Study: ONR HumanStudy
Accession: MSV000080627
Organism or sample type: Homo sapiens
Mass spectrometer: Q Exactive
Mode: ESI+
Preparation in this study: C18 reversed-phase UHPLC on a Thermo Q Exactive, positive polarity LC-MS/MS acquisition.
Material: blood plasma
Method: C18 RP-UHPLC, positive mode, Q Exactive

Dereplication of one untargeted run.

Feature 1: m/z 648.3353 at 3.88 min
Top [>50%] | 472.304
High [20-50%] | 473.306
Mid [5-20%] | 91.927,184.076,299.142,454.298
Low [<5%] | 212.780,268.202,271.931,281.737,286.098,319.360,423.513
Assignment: Likely formula C32H51NO11 ([M+Na]+, ion C32H51NNaO11+). Class: Steroids and steroid derivatives. Estimated probability 0.93.
Candidates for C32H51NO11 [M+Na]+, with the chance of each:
- Glycochenodeoxycholic acid 3-glucuronide, CC(CCC(=O)NCC(=O)O)C1CCC2C3C(O)CC4CC(OC5OC(C(=O)O)C(O)C(O)C5O)CCC4(C)C3CCC12C 0.14
- CC(CCC(=O)NCC(=O)O)C1CCC2C3CCC4CC(OC5OC(C(=O)O)C(O)C(O)C5O)CCC4(C)C3CC(O)C12C (in silico) 0.10
- none of these 0.76

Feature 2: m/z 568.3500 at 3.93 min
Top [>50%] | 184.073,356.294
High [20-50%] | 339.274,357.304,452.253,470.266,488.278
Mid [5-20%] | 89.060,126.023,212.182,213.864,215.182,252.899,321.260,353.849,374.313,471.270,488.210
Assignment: Not annotated.

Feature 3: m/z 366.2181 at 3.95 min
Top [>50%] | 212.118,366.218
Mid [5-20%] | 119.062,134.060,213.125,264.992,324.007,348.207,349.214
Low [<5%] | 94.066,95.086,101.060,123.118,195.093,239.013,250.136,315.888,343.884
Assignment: Composition C22H28N3O2+; not identified further. Estimated probability 0.92.

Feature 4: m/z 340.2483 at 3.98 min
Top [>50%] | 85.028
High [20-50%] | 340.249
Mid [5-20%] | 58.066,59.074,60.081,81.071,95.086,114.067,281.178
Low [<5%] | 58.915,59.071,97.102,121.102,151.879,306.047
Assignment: [M+H]+ of CAR 12:2, C19H33NO4 (rule-based lipid annotation). The chain is known only by its carbons and double bonds.

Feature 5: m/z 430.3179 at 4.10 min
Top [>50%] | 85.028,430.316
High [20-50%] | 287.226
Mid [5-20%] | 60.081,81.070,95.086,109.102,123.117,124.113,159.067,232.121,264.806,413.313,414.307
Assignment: Lipid: CAR 16:1;O2 (C23H43NO6, [M+H]+). Only the carbons, unsaturation and extra oxygens of the chain are known.

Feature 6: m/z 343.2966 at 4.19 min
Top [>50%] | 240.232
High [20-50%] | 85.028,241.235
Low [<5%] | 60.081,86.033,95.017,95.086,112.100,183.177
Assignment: Composition C19H39N2O3+; not identified further. Class: Carboxylic acids and derivatives. Estimated probability 1.00.

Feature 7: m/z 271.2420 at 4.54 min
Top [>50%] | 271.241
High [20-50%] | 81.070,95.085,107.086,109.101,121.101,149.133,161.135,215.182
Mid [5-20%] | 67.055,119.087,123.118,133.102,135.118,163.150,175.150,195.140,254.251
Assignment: Composition C20H31+; not identified further. Estimated probability 1.00.

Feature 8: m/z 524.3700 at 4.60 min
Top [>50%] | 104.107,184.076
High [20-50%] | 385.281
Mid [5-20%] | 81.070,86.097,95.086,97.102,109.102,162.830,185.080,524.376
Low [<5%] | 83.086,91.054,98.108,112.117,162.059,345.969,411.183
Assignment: Composition C26H55NO7P+; not identified further. Class: Glycerophospholipids. Estimated probability 1.00.

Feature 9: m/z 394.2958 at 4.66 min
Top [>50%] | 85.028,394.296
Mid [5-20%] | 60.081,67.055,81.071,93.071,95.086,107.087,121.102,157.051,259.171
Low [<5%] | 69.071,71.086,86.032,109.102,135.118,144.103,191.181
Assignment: Composition C23H40NO4+; not identified further. Class: Fatty Acyls. Estimated probability 1.00.

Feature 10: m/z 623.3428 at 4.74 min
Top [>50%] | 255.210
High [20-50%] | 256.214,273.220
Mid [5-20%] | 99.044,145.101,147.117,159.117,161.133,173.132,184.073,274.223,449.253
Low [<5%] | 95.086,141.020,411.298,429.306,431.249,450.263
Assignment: Likely formula C33H50O11 ([M+H]+, ion C33H51O11+). Class: Steroids and steroid derivatives. Estimated probability 0.94.
Candidates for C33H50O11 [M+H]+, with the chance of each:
- CC1C2C(CC3C4CCC5CC(OC6OC(C(=O)O)C(O)C(O)C6O)CCC5(C)C4CCC32C)OC12CCC(C(=O)O)CO2 (in silico) 0.14
- none of these 0.86

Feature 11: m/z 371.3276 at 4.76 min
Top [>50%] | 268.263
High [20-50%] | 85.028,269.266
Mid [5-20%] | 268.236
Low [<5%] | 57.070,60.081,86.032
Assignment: Tentative: Myristamidopropyl betaine (C21H43N2O3, [M]+), CCCCCCCCCCCCCC(=O)NCCC[N+](C)(C)CC(=O)O, or a close isomer. The spectrum does not place double bonds or branches.

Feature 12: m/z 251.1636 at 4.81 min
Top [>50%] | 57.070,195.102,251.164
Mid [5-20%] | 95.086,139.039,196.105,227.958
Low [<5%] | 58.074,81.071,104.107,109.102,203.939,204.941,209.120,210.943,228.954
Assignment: Level 3: C15H22O3 | [M+H]+ | 3,5-Di-Tert-Butyl-4-Hydroxybenzoic Acid or isomer | CC(C)(C)c1cc(C(=O)O)cc(C(C)(C)C)c1O. Class: Benzenoids > Benzene and substituted derivatives.

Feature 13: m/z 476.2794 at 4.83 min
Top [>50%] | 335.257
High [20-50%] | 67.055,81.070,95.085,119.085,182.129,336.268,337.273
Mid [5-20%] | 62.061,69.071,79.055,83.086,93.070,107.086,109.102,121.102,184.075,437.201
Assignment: Composition C23H43NO7P+; not identified further. Class: Glycerophospholipids. Estimated probability 1.00.

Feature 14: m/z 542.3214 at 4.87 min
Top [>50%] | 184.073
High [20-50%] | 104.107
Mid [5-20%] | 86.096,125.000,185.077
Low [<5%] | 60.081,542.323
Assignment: Lipid: LPC 20:5 (C28H48NO7P, [M+H]+). Double-bond position and branching are not determined.

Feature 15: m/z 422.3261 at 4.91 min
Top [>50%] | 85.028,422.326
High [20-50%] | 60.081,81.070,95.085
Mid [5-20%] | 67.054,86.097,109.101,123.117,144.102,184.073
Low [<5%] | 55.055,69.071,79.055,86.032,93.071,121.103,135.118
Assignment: Composition C25H44NO4+; not identified further. Class: Fatty Acyls. Estimated probability 1.00.

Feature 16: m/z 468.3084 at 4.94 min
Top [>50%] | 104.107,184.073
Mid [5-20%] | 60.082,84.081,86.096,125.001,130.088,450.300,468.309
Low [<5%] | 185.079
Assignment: Fragments are those of a lysophosphatidylcholine. Mass fits LPC 14:0, C22H46NO7P, as [M+H]+. The spectrum gives chain length, not branching or attachment site.

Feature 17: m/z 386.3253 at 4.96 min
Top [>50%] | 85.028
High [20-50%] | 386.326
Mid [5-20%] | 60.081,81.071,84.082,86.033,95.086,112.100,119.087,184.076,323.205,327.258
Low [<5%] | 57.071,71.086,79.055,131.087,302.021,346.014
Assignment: Composition C22H44NO4+; not identified further. Class: Fatty Acyls. Estimated probability 1.00.

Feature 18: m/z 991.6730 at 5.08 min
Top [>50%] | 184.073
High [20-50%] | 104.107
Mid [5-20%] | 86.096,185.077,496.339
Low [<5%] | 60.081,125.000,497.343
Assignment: Composition C48H101N2O14P2+; not identified further. Class: Glycerophospholipids. Estimated probability 0.98.

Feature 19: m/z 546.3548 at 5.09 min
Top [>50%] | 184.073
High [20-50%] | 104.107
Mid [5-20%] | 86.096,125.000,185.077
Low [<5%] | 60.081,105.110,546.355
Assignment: lysophosphatidylcholine; LPC 20:3; C28H52NO7P; [M+H]+. The chain is known only by its carbons and double bonds.

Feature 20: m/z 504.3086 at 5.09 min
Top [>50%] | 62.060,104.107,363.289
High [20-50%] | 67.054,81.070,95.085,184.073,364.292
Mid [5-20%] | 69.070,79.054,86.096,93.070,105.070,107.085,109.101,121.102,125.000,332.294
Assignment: Composition C25H47NO7P+; not identified further. Class: Glycerophospholipids. Estimated probability 1.00.
